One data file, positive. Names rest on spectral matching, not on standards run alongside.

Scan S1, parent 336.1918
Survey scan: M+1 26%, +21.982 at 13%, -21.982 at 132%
72.081;52.0 (C4H10N+)
91.859;6.4
120.081;100.0 (C8H10N+)
219.150;12.8 (C13H19N2O+)
Identity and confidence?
C17H26N3O4+; most likely C17H25N3O4 as [M+H]+. No structure assigned. RT = 1.5 min CE 50.
Ranked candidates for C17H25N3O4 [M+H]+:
  Phe-Val-Ala, CC(NC(=O)C(NC(=O)C(N)Cc1ccccc1)C(C)C)C(=O)O 12%
  Val-Phe-Ala, CC(NC(=O)C(Cc1ccccc1)NC(=O)C(N)C(C)C)C(=O)O 8%
  something else 80%

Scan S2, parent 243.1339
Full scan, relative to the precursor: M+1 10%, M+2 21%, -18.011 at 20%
56.050;9.3 (C3H6N+)
69.070;7.0 (C5H9+)
70.065;20.2 (C4H8N+)
84.044;100.0 (C4H6NO+)
84.081;19.6 (C5H10N+)
86.096;97.9 (C5H12N+)
98.060;29.1 (C5H8NO+)
98.096;25.7 (C6H12N+)
121.065;5.2 (C8H9O+)
129.066;5.7 (C5H9N2O2+)
132.102;20.3 (C6H14NO2+)
141.103;4.1 (C7H13N2O+)
197.129;13.8 (C10H17N2O2+)
226.163;11.5
What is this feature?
The ion is C11H19N2O4+. RT = 1.5 min CE 50.

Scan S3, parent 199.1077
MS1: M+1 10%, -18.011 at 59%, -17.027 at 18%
55.054;9.6 (C4H7+)
56.049;3.8
61.028;2.7
62.901;2.7
69.070;8.3 (C5H9+)
70.065;59.7 (C4H8N+)
72.081;88.1 (C4H10N+)
74.060;3.3
84.044;3.1
86.096;100.0 (C5H12N+)
97.076;6.1 (C5H9N2+)
109.076;7.1 (C6H9N2+)
121.076;21.4 (C7H9N2+)
125.071;21.4 (C6H9N2O+)
133.076;10.1 (C8H9N2+)
135.092;21.0 (C8H11N2+)
137.071;4.7 (C7H9N2O+)
145.076;3.1
151.088;3.5
153.103;20.8 (C8H13N2O+)
153.139;9.1
163.087;28.9 (C9H11N2O+)
181.080;3.2
181.098;12.9 (C9H13N2O2+)
199.108;13.7 (C9H15N2O3+ (precursor))
Annotation?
C9H15N2O3+; most likely C9H14N2O3 as [M+H]+. No structure assigned. RT = 1.5 min CE 50.

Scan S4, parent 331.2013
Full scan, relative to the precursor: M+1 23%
69.070;5.5 (C5H9+)
70.065;100.0 (C4H8N+)
86.097;13.7 (C5H12N+)
91.054;10.2 (C7H7+)
105.070;21.2 (C8H9+)
119.073;8.9
132.081;9.5 (C9H10N+)
188.143;23.6 (C13H18N+)
234.149;49.9 (C14H20NO2+)
What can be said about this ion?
The ion is C19H27N2O3+. Likely class: Carboxylic acids and derivatives. RT = 1.5 min CE 50.

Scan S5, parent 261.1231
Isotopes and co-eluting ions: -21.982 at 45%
68.050;42.4
70.065;100.0 (C4H8N+)
82.929;18.9
84.045;44.8 (C4H6NO+)
86.060;30.6
86.097;22.9
98.060;33.3
107.049;81.1 (C7H7O+)
119.049;21.6
120.081;79.6 (C8H10N+)
136.075;87.1 (C8H10NO+)
141.103;21.5 (C7H13N2O+)
147.896;19.0
167.975;17.3
197.129;79.6
Annotation?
Formula C14H16N2O3, ion [M+H]+. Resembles cyclo(tyrosyl-prolyl) (O=C1C(Cc2ccc(O)cc2)N=C(O)C2CCCN12) but not peak for peak; possibly an isomer. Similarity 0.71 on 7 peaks. RT = 1.5 min CE 50.

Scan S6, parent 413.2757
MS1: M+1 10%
64.079;4.9
70.065;100.0 (C4H8N+)
72.081;54.5 (C4H10N+)
99.110;6.1
121.925;4.6
169.133;30.0 (C9H17N2O+)
171.150;13.4 (C9H19N2O+)
197.129;8.1 (C10H17N2O2+)
199.144;6.5 (C10H19N2O2+)
388.126;4.2
What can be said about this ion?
C20H37N4O5+; most likely C20H36N4O5 as [M+H]+. No structure assigned. RT = 1.5 min CE 50.
Ranked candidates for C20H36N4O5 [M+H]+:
  CC(C)C(NC(=O)C(NC(=O)C(NC(=O)C1CCCN1)C(C)C)C(C)C)C(=O)O (in silico) 20%
  something else 80%

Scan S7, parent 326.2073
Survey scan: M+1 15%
69.070;2.4
70.065;100.0 (C4H8N+)
72.081;4.9 (C4H10N+)
86.096;8.8 (C5H12N+)
88.890;2.3
91.971;2.5
101.870;2.4
116.071;4.4 (C5H10NO2+)
122.152;2.3
139.125;4.0
183.149;10.3 (C10H19N2O+)
229.155;9.7 (C11H21N2O3+)
230.238;2.8
234.881;2.3
Best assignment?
C16H28N3O4+; most likely C16H27N3O4 as [M+H]+. No structure assigned. RT = 1.5 min CE 50.
Ranked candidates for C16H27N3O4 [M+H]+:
  Pro-Ile-Pro, CCC(C)C(NC(=O)C1CCCN1)C(=O)N1CCCC1C(=O)O 15%
  Ile-Pro-Pro, CCC(C)C(N)C(=O)N1CCCC1C(=O)N1CCCC1C(=O)O 8%
  Pro-Leu-Pro, CC(C)CC(NC(=O)C1CCCN1)C(=O)N1CCCC1C(=O)O 7%
  something else 70%

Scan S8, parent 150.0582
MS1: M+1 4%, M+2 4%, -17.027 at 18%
56.049;100.0 (C3H6N+)
61.011;64.0 (C2H5S+)
65.967;3.8
74.023;4.7 (C2H4NO2+)
87.026;11.1 (C4H7S+)
100.973;3.4
102.055;9.1 (C4H8NO2+)
104.053;35.7 (C4H10NS+)
133.032;22.9 (C5H9O2S+)
150.057;3.7 (C5H12NO2S+ (precursor))
What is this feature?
[M+H]+ of Methionine (C5H11NO2S); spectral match. CSCCC(N)C(=O)O. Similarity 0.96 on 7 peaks. RT = 1.5 min CE 50.

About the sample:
Mass spectrometer: Thermo Orbitrap Exploris 240
Run type: pooled QC
Sample metadata: material: Bacterial cells
Data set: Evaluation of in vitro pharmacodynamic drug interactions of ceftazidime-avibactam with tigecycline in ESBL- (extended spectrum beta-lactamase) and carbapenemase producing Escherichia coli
